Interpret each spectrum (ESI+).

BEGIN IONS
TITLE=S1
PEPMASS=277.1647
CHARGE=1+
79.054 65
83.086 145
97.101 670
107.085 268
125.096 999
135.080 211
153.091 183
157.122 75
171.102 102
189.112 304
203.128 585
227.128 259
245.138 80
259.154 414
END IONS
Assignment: C13H25O6+; most likely C13H24O6 as [M+H]+. No structure assigned. Estimated probability 0.99. Retention 386 s.
Ranked candidates for C13H24O6 [M+H]+: 9-O-(2,3-dihydroxypropyl) 1-O-methyl nonanedioate, COC(=O)CCCCCCCC(=O)OCC(O)CO (in silico) 0.14 | something else 0.86

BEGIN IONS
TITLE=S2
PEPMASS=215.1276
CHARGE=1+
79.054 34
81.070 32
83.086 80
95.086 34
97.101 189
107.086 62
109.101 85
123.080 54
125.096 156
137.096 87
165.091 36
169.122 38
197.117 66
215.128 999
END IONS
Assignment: Ion formula C11H19O4+; adduct and structure open. Estimated probability 1.00. Retention 395 s.

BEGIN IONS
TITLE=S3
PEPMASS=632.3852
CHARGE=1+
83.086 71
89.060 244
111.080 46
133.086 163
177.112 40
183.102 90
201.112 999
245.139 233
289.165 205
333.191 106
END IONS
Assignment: Fragment formulas: 333.191 C16H29O7+, 289.165 C14H25O6+, 245.139 C12H21O5+, 201.112 C10H17O4+, 183.102 C10H15O3+, 89.060 C4H9O2+. C28H58NO14+; most likely C28H54O14 as [M+NH4]+. No structure assigned. Estimated probability 0.99. Retention 381 s.
Ranked candidates for C28H54O14 [M+NH4]+: O=C(CCCCCCC(=O)OCCOCCOCCOCCOCCO)OCCOCCOCCOCCOCCO (in silico) 0.13 | O=C(O)CCCCCCC(=O)OCCOCCOCCOCCOCCOCCOCCOCCOCCOCCO (in silico) 0.06 | something else 0.81

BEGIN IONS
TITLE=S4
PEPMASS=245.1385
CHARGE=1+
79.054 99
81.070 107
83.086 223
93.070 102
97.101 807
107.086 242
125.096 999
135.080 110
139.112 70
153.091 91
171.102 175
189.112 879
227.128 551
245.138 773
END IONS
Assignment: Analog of Diethyl 2-methyl-3-oxosuccinate (CCOC(=O)C(=O)C(C)C(=O)OCC); mass difference +42.0470, +C3H6. So [M+H]+ of C12H20O5. The formula is firmer than the structure. May be an in-source fragment of S3. Retention 385 s.

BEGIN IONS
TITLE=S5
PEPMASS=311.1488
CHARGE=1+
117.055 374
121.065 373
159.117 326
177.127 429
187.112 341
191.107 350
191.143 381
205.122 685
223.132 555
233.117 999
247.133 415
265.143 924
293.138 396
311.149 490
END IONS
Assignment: C16H23O6+; most likely C16H22O6 as [M+H]+. No structure assigned. Estimated probability 0.95. Retention 381 s.

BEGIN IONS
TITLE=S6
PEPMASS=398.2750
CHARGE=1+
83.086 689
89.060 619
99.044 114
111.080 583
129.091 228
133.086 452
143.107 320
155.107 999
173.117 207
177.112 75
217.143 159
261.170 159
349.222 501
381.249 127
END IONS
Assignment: Assigned ions: 349.222 C17H33O7+, 155.107 C9H15O2+, 143.107 C8H15O2+, 111.080 C7H11O+, 89.060 C4H9O2+, 83.086 C6H11+. C18H40NO8+; most likely C18H36O8 as [M+NH4]+. No structure assigned. Estimated probability 0.98. Retention 401 s.

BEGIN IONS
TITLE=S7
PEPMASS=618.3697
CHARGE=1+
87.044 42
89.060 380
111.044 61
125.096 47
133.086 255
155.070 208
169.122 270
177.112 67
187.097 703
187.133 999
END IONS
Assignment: C27H56NO14+; most likely C27H52O14 as [M+NH4]+. No structure assigned. Estimated probability 1.00. Retention 381 s.

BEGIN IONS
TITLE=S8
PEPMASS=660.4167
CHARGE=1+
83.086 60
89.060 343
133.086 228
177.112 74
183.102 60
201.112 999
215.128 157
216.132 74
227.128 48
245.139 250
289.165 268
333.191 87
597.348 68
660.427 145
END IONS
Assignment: C30H62NO14+; most likely C30H58O14 as [M+NH4]+. No structure assigned. Estimated probability 0.95. Retention 379 s.

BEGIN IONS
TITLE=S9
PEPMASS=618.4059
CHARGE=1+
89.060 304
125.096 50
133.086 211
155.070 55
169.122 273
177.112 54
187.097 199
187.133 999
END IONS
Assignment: C28H60NO13+; most likely C28H56O13 as [M+NH4]+. No structure assigned. Estimated probability 0.98. Retention 382 s.
Ranked candidates for C28H56O13 [M+NH4]+: O=C(CCCCCCCO)OCCOCCOCCOCCOCCOCCOCCOCCOCCOCCO (in silico) 0.16 | CCCCCC(O)CC(=O)OCCOCCOCCOCCOCCOCCOCCOCCOCCOCCO (in silico) 0.04 | something else 0.80

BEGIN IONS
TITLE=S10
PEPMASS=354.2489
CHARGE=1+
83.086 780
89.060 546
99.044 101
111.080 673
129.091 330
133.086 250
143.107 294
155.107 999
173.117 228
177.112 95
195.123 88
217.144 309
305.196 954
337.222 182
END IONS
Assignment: C16H36NO7+; most likely C16H32O7 as [M+NH4]+. No structure assigned. Estimated probability 1.00. Retention 392 s.

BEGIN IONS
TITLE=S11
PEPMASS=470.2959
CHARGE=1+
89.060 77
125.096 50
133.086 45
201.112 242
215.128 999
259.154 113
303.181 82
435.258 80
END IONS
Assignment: C21H44NO10+; most likely C21H40O10 as [M+NH4]+. No structure assigned. Estimated probability 0.95. Retention 395 s.
Ranked candidates for C21H40O10 [M+NH4]+: O=C(O)CCCCCCCC(=O)OCCOCCOCCOCCOCCOCCO (in silico) 0.21 | something else 0.79

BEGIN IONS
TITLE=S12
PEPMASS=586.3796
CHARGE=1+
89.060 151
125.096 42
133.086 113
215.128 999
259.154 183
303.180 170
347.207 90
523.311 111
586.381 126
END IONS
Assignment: Main product ions: 259.154 C13H23O5+, 215.128 C11H19O4+. C27H56NO12+; most likely C27H52O12 as [M+NH4]+. No structure assigned. Estimated probability 0.96. Retention 401 s.

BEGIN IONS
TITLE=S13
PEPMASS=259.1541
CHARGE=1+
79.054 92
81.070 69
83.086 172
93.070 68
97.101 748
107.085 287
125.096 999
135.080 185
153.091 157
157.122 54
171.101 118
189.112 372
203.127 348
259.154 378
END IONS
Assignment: Peaks explained: 203.127 C10H19O4+, 125.096 C8H13O+, 107.085 C8H11+, 97.101 C7H13+. Level 3: related to the [M+H]+ ion of Diethyl 2-methyl-3-oxosuccinate, CCOC(=O)C(=O)C(C)C(=O)OCC, with +C4H8 (+56.0626 Da). Ion C13H23O5+, neutral C13H22O5. Treat the relationship as a lead only. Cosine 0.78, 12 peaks. Retention 384 s.

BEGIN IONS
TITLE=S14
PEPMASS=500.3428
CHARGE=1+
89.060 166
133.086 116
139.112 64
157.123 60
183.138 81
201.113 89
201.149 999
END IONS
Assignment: Assigned ions: 201.149 C11H21O3+, 201.113 C10H17O4+, 183.138 C11H19O2+, 157.123 C9H17O2+, 139.112 C9H15O+, 89.060 C4H9O2+. C23H50NO10+; most likely C23H46O10 as [M+NH4]+. No structure assigned. Estimated probability 0.99. Retention 402 s.
Ranked candidates for C23H46O10 [M+NH4]+: O=C(CCCCCCCCO)OCCOCCOCCOCCOCCOCCOCCO (in silico) 0.19 | something else 0.81

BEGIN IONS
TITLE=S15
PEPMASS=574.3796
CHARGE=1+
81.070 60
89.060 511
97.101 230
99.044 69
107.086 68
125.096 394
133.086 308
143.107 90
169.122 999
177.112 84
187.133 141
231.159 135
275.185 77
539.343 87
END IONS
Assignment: Peaks explained: 231.159 C12H23O4+, 187.133 C10H19O3+, 169.122 C10H17O2+, 125.096 C8H13O+, 97.101 C7H13+, 89.060 C4H9O2+. C26H56NO12+; most likely C26H52O12 as [M+NH4]+. No structure assigned. Estimated probability 0.99. Retention 389 s.

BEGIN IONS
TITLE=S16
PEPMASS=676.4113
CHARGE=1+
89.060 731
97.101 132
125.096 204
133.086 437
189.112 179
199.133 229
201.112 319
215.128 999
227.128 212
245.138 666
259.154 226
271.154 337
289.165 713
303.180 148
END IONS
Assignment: Fragments: 215.128 C11H19O4+, 89.060 C4H9O2+. C30H62NO15+; most likely C30H58O15 as [M+NH4]+. No structure assigned. Estimated probability 0.98. Retention 380 s.

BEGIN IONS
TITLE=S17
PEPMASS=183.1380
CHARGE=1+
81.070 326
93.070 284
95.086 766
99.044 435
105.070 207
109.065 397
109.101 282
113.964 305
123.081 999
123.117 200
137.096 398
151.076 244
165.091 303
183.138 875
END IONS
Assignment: Ion formula C11H19O2+; adduct and structure open. Estimated probability 0.99. Retention 389 s.

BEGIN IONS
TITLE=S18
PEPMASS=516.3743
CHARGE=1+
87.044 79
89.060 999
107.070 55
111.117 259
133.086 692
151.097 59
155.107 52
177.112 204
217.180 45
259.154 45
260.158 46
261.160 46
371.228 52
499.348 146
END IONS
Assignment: C24H54NO10+; most likely C24H50O10 as [M+NH4]+. No structure assigned. Estimated probability 0.99. Retention 391 s.
Ranked candidates for C24H50O10 [M+NH4]+: CCCCCCC(O)COCCOCCOCCOCCOCCOCCOCCOCCO 0.08 | OCCCCCCCCOCCOCCOCCOCCOCCOCCOCCOCCO (in silico) 0.04 | something else 0.88

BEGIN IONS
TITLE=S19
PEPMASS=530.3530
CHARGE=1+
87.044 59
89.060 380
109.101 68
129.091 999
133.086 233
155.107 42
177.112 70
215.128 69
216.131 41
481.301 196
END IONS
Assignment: C24H52NO11+; most likely C24H48O11 as [M+NH4]+. No structure assigned. Estimated probability 0.90. Retention 400 s.

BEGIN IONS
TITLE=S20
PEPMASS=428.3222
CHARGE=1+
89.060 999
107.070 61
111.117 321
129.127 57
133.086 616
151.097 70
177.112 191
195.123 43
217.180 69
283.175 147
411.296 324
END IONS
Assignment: Fragments: 411.296 C20H43O8+, 111.117 C8H15+, 89.060 C4H9O2+. C20H46NO8+; most likely C20H42O8 as [M+NH4]+. No structure assigned. Estimated probability 0.94. Retention 377 s.
Ranked candidates for C20H42O8 [M+NH4]+: CCCCCCOCCOCCOCCOCCOCCOCCOCCO 0.47 | CCC(C)CCOCCOCCOCCOCCOCCOCCOCCO 0.12 | something else 0.41

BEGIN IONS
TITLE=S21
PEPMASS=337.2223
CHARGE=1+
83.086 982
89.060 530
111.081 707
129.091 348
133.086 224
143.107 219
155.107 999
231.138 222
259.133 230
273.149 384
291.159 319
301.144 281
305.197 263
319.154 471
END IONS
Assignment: C16H33O7+; most likely C16H32O7 as [M+H]+. No structure assigned. Estimated probability 0.98. Retention 393 s.

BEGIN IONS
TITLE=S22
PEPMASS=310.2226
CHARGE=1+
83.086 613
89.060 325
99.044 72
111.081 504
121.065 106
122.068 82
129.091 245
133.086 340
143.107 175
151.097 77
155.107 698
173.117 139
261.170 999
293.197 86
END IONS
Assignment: C14H32NO6+; most likely C14H28O6 as [M+NH4]+. No structure assigned. Class: Fatty Acyls. Estimated probability 0.99. Retention 380 s.

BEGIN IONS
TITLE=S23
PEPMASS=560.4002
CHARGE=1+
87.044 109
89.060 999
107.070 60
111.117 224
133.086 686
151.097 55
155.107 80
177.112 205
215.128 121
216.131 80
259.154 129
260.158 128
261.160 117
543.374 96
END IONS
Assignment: C26H58NO11+; most likely C26H54O11 as [M+NH4]+. No structure assigned. Estimated probability 0.99. Retention 397 s.

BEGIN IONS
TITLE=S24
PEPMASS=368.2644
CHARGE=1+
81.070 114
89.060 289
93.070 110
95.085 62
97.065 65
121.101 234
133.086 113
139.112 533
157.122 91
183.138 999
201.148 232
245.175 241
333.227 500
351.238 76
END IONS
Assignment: Main product ions: 333.227 C17H33O6+, 183.138 C11H19O2+, 139.112 C9H15O+, 89.060 C4H9O2+. C17H38NO7+; most likely C17H34O7 as [M+NH4]+. No structure assigned. Estimated probability 1.00. Retention 395 s.

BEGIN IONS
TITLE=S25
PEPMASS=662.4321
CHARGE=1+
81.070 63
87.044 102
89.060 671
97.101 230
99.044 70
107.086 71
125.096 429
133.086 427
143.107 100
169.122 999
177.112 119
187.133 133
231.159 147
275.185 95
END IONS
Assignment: Fragment formulas: 169.122 C10H17O2+, 125.096 C8H13O+, 89.060 C4H9O2+. C30H64NO14+; most likely C30H60O14 as [M+NH4]+. No structure assigned. Estimated probability 0.98. Retention 400 s.

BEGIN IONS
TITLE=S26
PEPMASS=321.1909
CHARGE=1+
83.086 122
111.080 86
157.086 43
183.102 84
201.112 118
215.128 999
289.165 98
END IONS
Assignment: Peaks explained: 289.165 C14H25O6+, 215.128 C11H19O4+, 201.112 C10H17O4+, 157.086 C8H13O3+, 111.080 C7H11O+, 83.086 C6H11+. C15H29O7+; most likely C15H28O7 as [M+H]+. No structure assigned. Estimated probability 1.00. Retention 402 s.

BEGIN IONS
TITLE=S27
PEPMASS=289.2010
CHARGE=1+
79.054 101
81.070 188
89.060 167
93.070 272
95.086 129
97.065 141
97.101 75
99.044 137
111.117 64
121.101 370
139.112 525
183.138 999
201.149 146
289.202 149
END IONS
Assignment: Ion formula C15H29O5+; adduct and structure open. Estimated probability 0.99. Retention 387 s.

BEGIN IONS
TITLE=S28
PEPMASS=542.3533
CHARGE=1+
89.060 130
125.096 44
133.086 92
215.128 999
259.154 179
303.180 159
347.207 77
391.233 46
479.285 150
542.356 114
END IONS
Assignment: Fragment formulas: 479.285 C23H43O10+, 259.154 C13H23O5+, 215.128 C11H19O4+, 89.060 C4H9O2+. C25H52NO11+; most likely C25H48O11 as [M+NH4]+. No structure assigned. Estimated probability 0.94. Retention 396 s.

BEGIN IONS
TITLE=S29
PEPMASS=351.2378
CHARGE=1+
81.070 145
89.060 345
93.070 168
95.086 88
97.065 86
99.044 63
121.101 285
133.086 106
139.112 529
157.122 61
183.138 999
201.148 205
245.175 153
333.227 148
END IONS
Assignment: Ion formula C17H35O7+; adduct and structure open. Estimated probability 1.00. Retention 396 s.

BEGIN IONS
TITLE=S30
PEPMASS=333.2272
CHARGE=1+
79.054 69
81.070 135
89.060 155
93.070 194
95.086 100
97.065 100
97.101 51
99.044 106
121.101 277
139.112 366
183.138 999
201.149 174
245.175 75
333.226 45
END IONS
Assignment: Fragment formulas: 201.149 C11H21O3+, 183.138 C11H19O2+, 139.112 C9H15O+, 121.101 C9H13+, 93.070 C7H9+, 89.060 C4H9O2+. Ion formula C17H33O6+; adduct and structure open. Estimated probability 0.92. Retention 397 s.

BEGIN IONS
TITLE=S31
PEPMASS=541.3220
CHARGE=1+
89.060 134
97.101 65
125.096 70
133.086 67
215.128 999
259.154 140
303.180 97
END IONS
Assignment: C25H49O12+; most likely C25H48O12 as [M+H]+. No structure assigned. Estimated probability 0.97. Retention 400 s.
Ranked candidates for C25H48O12 [M+H]+: O=C(CCCCCCCC(=O)OCCOCCOCCOCCO)OCCOCCOCCOCCO (in silico) 0.09 | O=C(O)CCCCCCCC(=O)OCCOCCOCCOCCOCCOCCOCCOCCO (in silico) 0.07 | something else 0.84

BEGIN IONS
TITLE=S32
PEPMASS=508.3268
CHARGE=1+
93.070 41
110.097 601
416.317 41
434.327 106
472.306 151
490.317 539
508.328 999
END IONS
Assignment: Assigned ions: 490.317 C28H44NO6+, 472.306 C28H42NO5+, 434.327 C26H44NO4+, 110.097 C7H12N+. Ion formula C28H46NO7+; adduct and structure open. Estimated probability 1.00. Retention 383 s.

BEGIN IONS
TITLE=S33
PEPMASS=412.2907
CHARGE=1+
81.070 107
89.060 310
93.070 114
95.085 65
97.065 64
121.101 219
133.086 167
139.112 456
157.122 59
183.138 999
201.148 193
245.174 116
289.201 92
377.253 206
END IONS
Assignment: Peaks explained: 183.138 C11H19O2+, 139.112 C9H15O+, 121.101 C9H13+, 89.060 C4H9O2+. C19H42NO8+; most likely C19H38O8 as [M+NH4]+. No structure assigned. Estimated probability 0.99. Retention 401 s.

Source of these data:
Source given for the study: environmental samples
MS platform: Q Exactive
Study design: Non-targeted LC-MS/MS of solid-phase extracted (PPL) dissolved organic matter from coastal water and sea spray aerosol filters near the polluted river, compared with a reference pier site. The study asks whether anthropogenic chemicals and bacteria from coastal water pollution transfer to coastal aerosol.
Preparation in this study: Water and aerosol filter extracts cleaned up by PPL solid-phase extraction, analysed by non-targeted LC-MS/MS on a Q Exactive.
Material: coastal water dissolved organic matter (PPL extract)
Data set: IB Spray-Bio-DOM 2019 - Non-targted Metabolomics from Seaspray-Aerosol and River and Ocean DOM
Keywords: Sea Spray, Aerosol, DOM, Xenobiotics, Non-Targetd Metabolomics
